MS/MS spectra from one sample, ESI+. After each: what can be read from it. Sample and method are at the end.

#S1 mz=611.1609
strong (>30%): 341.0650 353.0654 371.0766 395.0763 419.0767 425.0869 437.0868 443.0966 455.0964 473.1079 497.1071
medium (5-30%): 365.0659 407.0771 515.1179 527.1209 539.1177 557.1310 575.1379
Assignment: Composition C27H31O16+; not identified further. tR 3.6 min.
Fragment ions: 341.0650 C18H13O7+ | 353.0654 C19H13O7+ | 371.0766 C19H15O8+ | 443.0966 C22H19O10+ (loss of C5H12O6) | 473.1079 C23H21O11+ (loss of C4H10O5) | 497.1071 C25H21O11+ (loss of C2H10O5) | 515.1179 C25H23O12+ (loss of C2H8O4) | 539.1177 C27H23O12+ (loss of H8O4)

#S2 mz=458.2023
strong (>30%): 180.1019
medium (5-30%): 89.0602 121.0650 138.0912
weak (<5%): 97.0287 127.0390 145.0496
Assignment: Composition C21H32NO10+; not identified further. tR 3.6 min.
Fragment ions: 89.0602 C4H9O2+ | 121.0650 C8H9O+ | 138.0912 C8H12NO+ | 180.1019 C10H14NO2+

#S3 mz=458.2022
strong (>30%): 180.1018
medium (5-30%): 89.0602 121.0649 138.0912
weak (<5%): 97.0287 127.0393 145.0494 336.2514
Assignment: Composition C21H32NO10+; not identified further. tR 3.6 min.
Fragment ions: 89.0602 C4H9O2+ | 121.0649 C8H9O+ | 138.0912 C8H12NO+ | 180.1018 C10H14NO2+

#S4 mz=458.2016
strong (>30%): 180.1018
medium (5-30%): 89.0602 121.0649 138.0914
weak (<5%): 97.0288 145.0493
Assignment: Composition C21H32NO10+; not identified further. tR 3.7 min.
Fragment ions: 89.0602 C4H9O2+ | 121.0649 C8H9O+ | 138.0914 C8H12NO+ | 180.1018 C10H14NO2+

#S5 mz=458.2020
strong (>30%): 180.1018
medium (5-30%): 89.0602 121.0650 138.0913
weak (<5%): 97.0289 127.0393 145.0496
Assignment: Composition C21H32NO10+; not identified further. tR 3.8 min.
Fragment ions: 89.0602 C4H9O2+ | 121.0650 C8H9O+ | 138.0913 C8H12NO+ | 145.0496 C6H9O4+ | 180.1018 C10H14NO2+

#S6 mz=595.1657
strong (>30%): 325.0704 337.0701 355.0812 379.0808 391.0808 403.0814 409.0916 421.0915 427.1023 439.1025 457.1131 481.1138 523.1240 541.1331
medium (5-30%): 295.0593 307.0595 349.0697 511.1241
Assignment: Neutral formula C27H30O15 ([M+H]+); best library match Vicenin 2, SMILES O=c1cc(-c2ccc(O)cc2)oc2c(C3OC(CO)C(O)C(O)C3O)c(O)c(C3OC(CO)C(O)C(O)C3O)c(O)c12. tR 3.8 min.
Fragment ions: 307.0595 C18H11O5+ | 325.0704 C18H13O6+ | 337.0701 C19H13O6+ | 355.0812 C19H15O7+ | 427.1023 C22H19O9+ (loss of C5H12O6) | 457.1131 C23H21O10+ (loss of C4H10O5) | 481.1138 C25H21O10+ (loss of C2H10O5) | 511.1241 C26H23O11+ (loss of CH8O4) | 523.1240 C27H23O11+ (loss of H8O4) | 541.1331 C27H25O12+ (loss of 3 H2O)

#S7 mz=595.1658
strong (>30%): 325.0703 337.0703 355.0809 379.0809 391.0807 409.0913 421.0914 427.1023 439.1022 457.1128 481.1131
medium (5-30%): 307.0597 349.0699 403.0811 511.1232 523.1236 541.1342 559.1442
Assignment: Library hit: Vicenin 2; C27H30O15; [M+H]+; O=c1cc(-c2ccc(O)cc2)oc2c(C3OC(CO)C(O)C(O)C3O)c(O)c(C3OC(CO)C(O)C(O)C3O)c(O)c12. tR 3.8 min.
Fragment ions: 307.0597 C18H11O5+ | 325.0703 C18H13O6+ | 337.0703 C19H13O6+ | 355.0809 C19H15O7+ | 427.1023 C22H19O9+ (loss of C5H12O6) | 457.1128 C23H21O10+ (loss of C4H10O5) | 481.1131 C25H21O10+ (loss of C2H10O5) | 511.1232 C26H23O11+ (loss of CH8O4) | 523.1236 C27H23O11+ (loss of H8O4) | 541.1342 C27H25O12+ (loss of 3 H2O) | 559.1442 C27H27O13+ (loss of 2 H2O)

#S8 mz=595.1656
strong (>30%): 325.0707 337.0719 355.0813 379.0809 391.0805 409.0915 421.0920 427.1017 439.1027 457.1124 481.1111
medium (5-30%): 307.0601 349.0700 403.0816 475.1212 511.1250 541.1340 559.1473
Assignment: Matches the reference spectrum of Vicenin 2. Formula C27H30O15, ion [M+H]+, structure C1(c2c(O)c(C3OC(CO)C(O)C(O)C3O)c(O)c3c(=O)cc(-c4ccc(O)cc4)oc23)OC(CO)C(O)C(O)C1O. tR 3.8 min.
Fragment ions: 307.0601 C18H11O5+ | 325.0707 C18H13O6+ | 355.0813 C19H15O7+ | 427.1017 C22H19O9+ (loss of C5H12O6) | 457.1124 C23H21O10+ (loss of C4H10O5) | 511.1250 C26H23O11+ (loss of CH8O4) | 541.1340 C27H25O12+ (loss of 3 H2O)

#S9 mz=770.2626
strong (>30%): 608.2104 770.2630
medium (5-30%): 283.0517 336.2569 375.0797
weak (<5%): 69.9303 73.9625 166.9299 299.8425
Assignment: Unassigned. tR 3.8 min.

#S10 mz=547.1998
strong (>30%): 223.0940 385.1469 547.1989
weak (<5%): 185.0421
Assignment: C22H36NaO14+; most likely C22H36O14 as [M+Na]+. No structure assigned. tR 3.9 min.
Fragment ions: 223.0940 C10H16NaO4+ | 385.1469 C16H26NaO9+ (loss of C6H10O5) | 547.1989 precursor

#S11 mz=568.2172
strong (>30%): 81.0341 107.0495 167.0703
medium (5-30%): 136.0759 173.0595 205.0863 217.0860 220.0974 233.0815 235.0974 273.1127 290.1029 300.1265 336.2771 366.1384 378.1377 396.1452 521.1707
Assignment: C30H34NO10+; most likely C30H33NO10 as [M+H]+. No structure assigned. tR 3.9 min.
Fragment ions: 81.0341 C5H5O+ | 107.0495 C7H7O+ | 136.0759 C8H10NO+ | 167.0703 C9H11O3+ | 173.0595 C11H9O2+ | 205.0863 C12H13O3+ | 217.0860 C13H13O3+ | 220.0974 C12H14NO3+ | 233.0815 C13H13O4+ | 235.0974 C13H15O4+ | 273.1127 C16H17O4+ | 290.1029 C15H16NO5+ | 396.1452 C22H22NO6+ (loss of C8H12O4)

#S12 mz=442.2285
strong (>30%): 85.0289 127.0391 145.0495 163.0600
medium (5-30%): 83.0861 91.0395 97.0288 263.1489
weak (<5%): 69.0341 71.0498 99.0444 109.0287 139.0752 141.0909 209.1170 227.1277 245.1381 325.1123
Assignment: C18H36NO11+; most likely C18H32O11 as [M+NH4]+. No structure assigned. Class: Fatty Acyls. tR 3.9 min.
Fragment ions: 83.0861 C6H11+ | 85.0289 C4H5O2+ | 91.0395 C3H7O3+ | 97.0288 C5H5O2+ | 127.0391 C6H7O3+ | 145.0495 C6H9O4+ | 163.0600 C6H11O5+ | 227.1277 C12H19O4+ | 245.1381 C12H21O5+ (loss of C6H15NO6) | 263.1489 C12H23O6+ (loss of C6H13NO5)

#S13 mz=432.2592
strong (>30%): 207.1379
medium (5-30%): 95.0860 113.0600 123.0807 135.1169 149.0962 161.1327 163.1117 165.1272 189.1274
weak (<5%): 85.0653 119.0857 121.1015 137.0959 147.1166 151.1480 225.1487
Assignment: C21H38NO8+; most likely C21H34O8 as [M+NH4]+. No structure assigned. tR 3.9 min.
Fragment ions: 95.0860 C7H11+ | 113.0600 C6H9O2+ | 123.0807 C8H11O+ | 135.1169 C10H15+ | 149.0962 C10H13O+ | 161.1327 C12H17+ | 163.1117 C11H15O+ | 165.1272 C11H17O+ | 189.1274 C13H17O+ | 207.1379 C13H19O2+

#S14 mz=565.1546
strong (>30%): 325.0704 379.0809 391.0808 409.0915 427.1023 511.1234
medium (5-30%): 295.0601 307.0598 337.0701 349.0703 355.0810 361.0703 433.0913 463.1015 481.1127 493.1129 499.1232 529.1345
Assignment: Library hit: Isoschaftoside; C26H28O14; [M+H]+; O=c1cc(-c2ccc(O)cc2)oc2c(C3OC(CO)C(O)C(O)C3O)c(O)c(C3OCC(O)C(O)C3O)c(O)c12. Alternative with the same formula: Schaftoside (O=c1cc(-c2ccc(O)cc2)oc2c(C3OCC(O)C(O)C3O)c(O)c(C3OC(CO)C(O)C(O)C3O)c(O)c12). tR 4.0 min.
Fragment ions: 295.0601 C17H11O5+ | 307.0598 C18H11O5+ | 325.0704 C18H13O6+ | 337.0701 C19H13O6+ | 355.0810 C19H15O7+ | 427.1023 C22H19O9+ (loss of C4H10O5) | 433.0913 C24H17O8+ (loss of C2H12O6) | 463.1015 C25H19O9+ (loss of CH10O5) | 481.1127 C25H21O10+ (loss of CH8O4) | 493.1129 C26H21O10+ (loss of H8O4) | 499.1232 C25H23O11+ (loss of CH6O3) | 511.1234 C26H23O11+ (loss of 3 H2O) | 529.1345 C26H25O12+ (loss of 2 H2O)

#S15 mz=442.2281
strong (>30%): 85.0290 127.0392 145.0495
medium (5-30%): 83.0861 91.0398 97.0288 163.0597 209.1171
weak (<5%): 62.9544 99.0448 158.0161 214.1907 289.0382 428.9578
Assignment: C18H36NO11+; most likely C18H32O11 as [M+NH4]+. No structure assigned. tR 4.0 min.
Fragment ions: 83.0861 C6H11+ | 85.0290 C4H5O2+ | 91.0398 C3H7O3+ | 97.0288 C5H5O2+ | 99.0448 C5H7O2+ | 127.0392 C6H7O3+ | 145.0495 C6H9O4+ | 163.0597 C6H11O5+ | 209.1171 C12H17O3+

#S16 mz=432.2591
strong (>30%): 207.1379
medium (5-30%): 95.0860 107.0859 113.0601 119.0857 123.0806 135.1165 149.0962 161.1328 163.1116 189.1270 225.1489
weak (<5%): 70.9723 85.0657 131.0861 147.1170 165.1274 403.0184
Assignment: C21H38NO8+; most likely C21H34O8 as [M+NH4]+. No structure assigned. tR 4.0 min.
Fragment ions: 95.0860 C7H11+ | 107.0859 C8H11+ | 113.0601 C6H9O2+ | 119.0857 C9H11+ | 123.0806 C8H11O+ | 135.1165 C10H15+ | 149.0962 C10H13O+ | 161.1328 C12H17+ | 163.1116 C11H15O+ | 165.1274 C11H17O+ | 189.1270 C13H17O+ | 207.1379 C13H19O2+ | 225.1489 C13H21O3+

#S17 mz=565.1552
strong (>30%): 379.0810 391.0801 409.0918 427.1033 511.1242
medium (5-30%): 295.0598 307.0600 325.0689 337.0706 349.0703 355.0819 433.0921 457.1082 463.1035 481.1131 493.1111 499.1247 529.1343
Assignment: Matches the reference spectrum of Isoschaftoside. Formula C26H28O14, ion [M+H]+, structure O=c1cc(-c2ccc(O)cc2)oc2c(C3OC(CO)C(O)C(O)C3O)c(O)c(C3OCC(O)C(O)C3O)c(O)c12. The spectrum does not separate it from Schaftoside (O=c1cc(-c2ccc(O)cc2)oc2c(C3OCC(O)C(O)C3O)c(O)c(C3OC(CO)C(O)C(O)C3O)c(O)c12). tR 4.0 min.
Fragment ions: 295.0598 C17H11O5+ | 307.0600 C18H11O5+ | 337.0706 C19H13O6+ | 355.0819 C19H15O7+ | 427.1033 C22H19O9+ (loss of C4H10O5) | 433.0921 C24H17O8+ (loss of C2H12O6) | 463.1035 C25H19O9+ (loss of CH10O5) | 481.1131 C25H21O10+ (loss of CH8O4) | 499.1247 C25H23O11+ (loss of CH6O3) | 511.1242 C26H23O11+ (loss of 3 H2O) | 529.1343 C26H25O12+ (loss of 2 H2O)

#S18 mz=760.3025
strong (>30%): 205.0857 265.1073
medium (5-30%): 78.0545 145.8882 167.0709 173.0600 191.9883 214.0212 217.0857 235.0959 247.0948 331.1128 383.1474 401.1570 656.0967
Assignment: Composition C34H50NO18+; not identified further. tR 4.0 min.
Fragment ions: 167.0709 C9H11O3+ | 173.0600 C11H9O2+ | 205.0857 C12H13O3+ | 217.0857 C13H13O3+ | 235.0959 C13H15O4+ | 265.1073 C14H17O5+ | 331.1128 C25H15O+

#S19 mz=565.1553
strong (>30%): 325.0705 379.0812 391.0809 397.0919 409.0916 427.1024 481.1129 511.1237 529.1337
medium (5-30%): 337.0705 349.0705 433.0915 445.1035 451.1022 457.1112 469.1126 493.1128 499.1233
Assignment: Level 2: Isoschaftoside | C26H28O14 | [M+H]+ | O=c1cc(-c2ccc(O)cc2)oc2c(C3OC(CO)C(O)C(O)C3O)c(O)c(C3OCC(O)C(O)C3O)c(O)c12 Ambiguous: Schaftoside (O=c1cc(-c2ccc(O)cc2)oc2c(C3OCC(O)C(O)C3O)c(O)c(C3OC(CO)C(O)C(O)C3O)c(O)c12) fits too. tR 4.0 min.
Fragment ions: 325.0705 C18H13O6+ | 337.0705 C19H13O6+ | 397.0919 C21H17O8+ (loss of C5H12O6) | 427.1024 C22H19O9+ (loss of C4H10O5) | 433.0915 C24H17O8+ (loss of C2H12O6) | 451.1022 C24H19O9+ (loss of C2H10O5) | 469.1126 C24H21O10+ (loss of C2H8O4) | 481.1129 C25H21O10+ (loss of CH8O4) | 493.1128 C26H21O10+ (loss of H8O4) | 499.1233 C25H23O11+ (loss of CH6O3) | 511.1237 C26H23O11+ (loss of 3 H2O) | 529.1337 C26H25O12+ (loss of 2 H2O)

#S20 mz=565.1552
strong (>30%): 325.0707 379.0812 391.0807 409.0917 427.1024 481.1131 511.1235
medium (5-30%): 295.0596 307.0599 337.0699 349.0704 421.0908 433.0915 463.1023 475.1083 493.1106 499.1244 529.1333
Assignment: Neutral formula C26H28O14 ([M+H]+); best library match Isoschaftoside, SMILES O=c1cc(-c2ccc(O)cc2)oc2c(C3OC(CO)C(O)C(O)C3O)c(O)c(C3OCC(O)C(O)C3O)c(O)c12. The spectrum does not separate it from Schaftoside (O=c1cc(-c2ccc(O)cc2)oc2c(C3OCC(O)C(O)C3O)c(O)c(C3OC(CO)C(O)C(O)C3O)c(O)c12). tR 4.0 min.
Fragment ions: 295.0596 C17H11O5+ | 307.0599 C18H11O5+ | 325.0707 C18H13O6+ | 337.0699 C19H13O6+ | 427.1024 C22H19O9+ (loss of C4H10O5) | 433.0915 C24H17O8+ (loss of C2H12O6) | 463.1023 C25H19O9+ (loss of CH10O5) | 475.1083 C19H23O14+ (loss of C7H6) | 481.1131 C25H21O10+ (loss of CH8O4) | 499.1244 C25H23O11+ (loss of CH6O3) | 511.1235 C26H23O11+ (loss of 3 H2O) | 529.1333 C26H25O12+ (loss of 2 H2O)

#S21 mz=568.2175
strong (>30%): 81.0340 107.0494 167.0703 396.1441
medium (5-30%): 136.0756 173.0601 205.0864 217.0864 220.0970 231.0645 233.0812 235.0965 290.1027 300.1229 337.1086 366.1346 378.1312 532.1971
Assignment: C30H34NO10+; most likely C30H33NO10 as [M+H]+. No structure assigned. tR 4.0 min.
Fragment ions: 81.0340 C5H5O+ | 107.0494 C7H7O+ | 136.0756 C8H10NO+ | 167.0703 C9H11O3+ | 173.0601 C11H9O2+ | 205.0864 C12H13O3+ | 217.0864 C13H13O3+ | 220.0970 C12H14NO3+ | 231.0645 C13H11O4+ | 233.0812 C13H13O4+ | 235.0965 C13H15O4+ | 290.1027 C15H16NO5+ | 300.1229 C17H18NO4+ | 366.1346 C21H20NO5+ | 396.1441 C22H22NO6+ (loss of C8H12O4) | 532.1971 C30H30NO8+ (loss of 2 H2O)

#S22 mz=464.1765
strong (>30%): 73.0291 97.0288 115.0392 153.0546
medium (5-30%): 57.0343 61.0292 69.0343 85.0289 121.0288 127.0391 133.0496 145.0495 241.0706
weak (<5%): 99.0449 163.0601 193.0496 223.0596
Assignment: [M+NH4]+ of Gaultherin (C19H26O12); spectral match. COC(=O)c1ccccc1OC1OC(COC2OCC(O)C(O)C2O)C(O)C(O)C1O A positional isomer or stereoisomer could give the same spectrum. tR 4.1 min.
Fragment ions: 57.0343 C3H5O+ | 61.0292 C2H5O2+ | 69.0343 C4H5O+ | 73.0291 C3H5O2+ | 85.0289 C4H5O2+ | 97.0288 C5H5O2+ | 99.0449 C5H7O2+ | 115.0392 C5H7O3+ | 121.0288 C7H5O2+ | 127.0391 C6H7O3+ | 133.0496 C5H9O4+ | 145.0495 C6H9O4+ | 153.0546 C8H9O3+ | 163.0601 C6H11O5+ | 193.0496 C10H9O4+ | 223.0596 C11H11O5+ | 241.0706 C11H13O6+

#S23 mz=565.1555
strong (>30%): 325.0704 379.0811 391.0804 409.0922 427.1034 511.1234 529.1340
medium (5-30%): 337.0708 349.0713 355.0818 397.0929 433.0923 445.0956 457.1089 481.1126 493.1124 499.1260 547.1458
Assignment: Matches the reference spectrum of Isoschaftoside. Formula C26H28O14, ion [M+H]+, structure C1(c2c(O)c(C3OCC(O)C(O)C3O)c(O)c3c(=O)cc(-c4ccc(O)cc4)oc23)OC(CO)C(O)C(O)C1O. The isomer Schaftoside (O=c1cc(-c2ccc(O)cc2)oc2c(C3OCC(O)C(O)C3O)c(O)c(C3OC(CO)C(O)C(O)C3O)c(O)c12) fits about as well. tR 4.1 min.
Fragment ions: 325.0704 C18H13O6+ | 337.0708 C19H13O6+ | 355.0818 C19H15O7+ | 427.1034 C22H19O9+ (loss of C4H10O5) | 433.0923 C24H17O8+ (loss of C2H12O6) | 481.1126 C25H21O10+ (loss of CH8O4) | 493.1124 C26H21O10+ (loss of H8O4) | 511.1234 C26H23O11+ (loss of 3 H2O) | 529.1340 C26H25O12+ (loss of 2 H2O)

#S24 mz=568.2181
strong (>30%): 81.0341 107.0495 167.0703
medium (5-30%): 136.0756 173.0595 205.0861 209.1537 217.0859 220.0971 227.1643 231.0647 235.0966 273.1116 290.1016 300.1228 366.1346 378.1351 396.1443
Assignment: C30H34NO10+; most likely C30H33NO10 as [M+H]+. No structure assigned. tR 4.1 min.
Fragment ions: 81.0341 C5H5O+ | 107.0495 C7H7O+ | 136.0756 C8H10NO+ | 167.0703 C9H11O3+ | 173.0595 C11H9O2+ | 205.0861 C12H13O3+ | 209.1537 C13H21O2+ | 217.0859 C13H13O3+ | 220.0971 C12H14NO3+ | 227.1643 C13H23O3+ | 231.0647 C13H11O4+ | 235.0966 C13H15O4+ | 273.1116 C16H17O4+ | 290.1016 C15H16NO5+ | 300.1228 C17H18NO4+ | 366.1346 C21H20NO5+ | 396.1443 C22H22NO6+ (loss of C8H12O4)

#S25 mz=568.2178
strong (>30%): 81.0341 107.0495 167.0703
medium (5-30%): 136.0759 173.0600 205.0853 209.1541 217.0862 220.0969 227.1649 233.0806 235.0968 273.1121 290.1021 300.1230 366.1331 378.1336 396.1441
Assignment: C30H34NO10+; most likely C30H33NO10 as [M+H]+. No structure assigned. tR 4.1 min.
Fragment ions: 81.0341 C5H5O+ | 107.0495 C7H7O+ | 136.0759 C8H10NO+ | 167.0703 C9H11O3+ | 173.0600 C11H9O2+ | 205.0853 C12H13O3+ | 209.1541 C13H21O2+ | 217.0862 C13H13O3+ | 220.0969 C12H14NO3+ | 227.1649 C13H23O3+ | 233.0806 C13H13O4+ | 235.0968 C13H15O4+ | 273.1121 C16H17O4+ | 290.1021 C15H16NO5+ | 300.1230 C17H18NO4+ | 366.1331 C21H20NO5+ | 378.1336 C22H20NO5+ (loss of C8H14O5) | 396.1441 C22H22NO6+ (loss of C8H12O4)

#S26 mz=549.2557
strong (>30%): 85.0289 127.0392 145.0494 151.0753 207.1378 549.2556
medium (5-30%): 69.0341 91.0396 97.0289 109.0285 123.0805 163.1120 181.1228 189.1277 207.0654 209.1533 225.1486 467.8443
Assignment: Composition C25H41O13+; not identified further. tR 4.1 min.
Fragment ions: 69.0341 C4H5O+ | 85.0289 C4H5O2+ | 91.0396 C3H7O3+ | 97.0289 C5H5O2+ | 109.0285 C6H5O2+ | 123.0805 C8H11O+ | 127.0392 C6H7O3+ | 145.0494 C6H9O4+ | 151.0753 C9H11O2+ | 163.1120 C11H15O+ | 181.1228 C11H17O2+ | 189.1277 C13H17O+ | 207.0654 C11H11O4+ | 207.1378 C13H19O2+ | 209.1533 C13H21O2+ | 225.1486 C13H21O3+ | 549.2556 precursor

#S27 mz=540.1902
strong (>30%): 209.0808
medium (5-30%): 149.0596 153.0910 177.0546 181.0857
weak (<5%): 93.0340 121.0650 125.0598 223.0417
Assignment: Not annotated. tR 4.1 min.

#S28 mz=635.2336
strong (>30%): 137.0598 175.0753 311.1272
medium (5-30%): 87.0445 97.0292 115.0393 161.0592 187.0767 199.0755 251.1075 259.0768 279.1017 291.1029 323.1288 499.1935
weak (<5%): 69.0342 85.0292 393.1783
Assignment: Composition C31H39O14+; not identified further. tR 4.3 min.
Fragment ions: 69.0342 C4H5O+ | 85.0292 C4H5O2+ | 87.0445 C4H7O2+ | 97.0292 C5H5O2+ | 115.0393 C5H7O3+ | 137.0598 C8H9O2+ | 161.0592 C10H9O2+ | 175.0753 C11H11O2+ | 199.0755 C13H11O2+ | 251.1075 C17H15O2+ | 279.1017 C18H15O3+ | 311.1272 C19H19O4+ | 323.1288 C20H19O4+

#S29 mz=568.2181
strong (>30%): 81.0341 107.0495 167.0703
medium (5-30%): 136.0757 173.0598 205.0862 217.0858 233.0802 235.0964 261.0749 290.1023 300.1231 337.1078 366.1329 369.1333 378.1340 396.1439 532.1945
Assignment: C30H34NO10+; most likely C30H33NO10 as [M+H]+. No structure assigned. tR 4.3 min.
Fragment ions: 81.0341 C5H5O+ | 107.0495 C7H7O+ | 136.0757 C8H10NO+ | 167.0703 C9H11O3+ | 173.0598 C11H9O2+ | 205.0862 C12H13O3+ | 217.0858 C13H13O3+ | 233.0802 C13H13O4+ | 235.0964 C13H15O4+ | 290.1023 C15H16NO5+ | 300.1231 C17H18NO4+ | 337.1078 C20H17O5+ | 366.1329 C21H20NO5+ | 369.1333 C21H21O6+ (loss of C9H13NO4) | 378.1340 C22H20NO5+ (loss of C8H14O5) | 396.1439 C22H22NO6+ (loss of C8H12O4)

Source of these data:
Organism: Capsicum annuum
Acquired on: Orbitrap Fusion
Run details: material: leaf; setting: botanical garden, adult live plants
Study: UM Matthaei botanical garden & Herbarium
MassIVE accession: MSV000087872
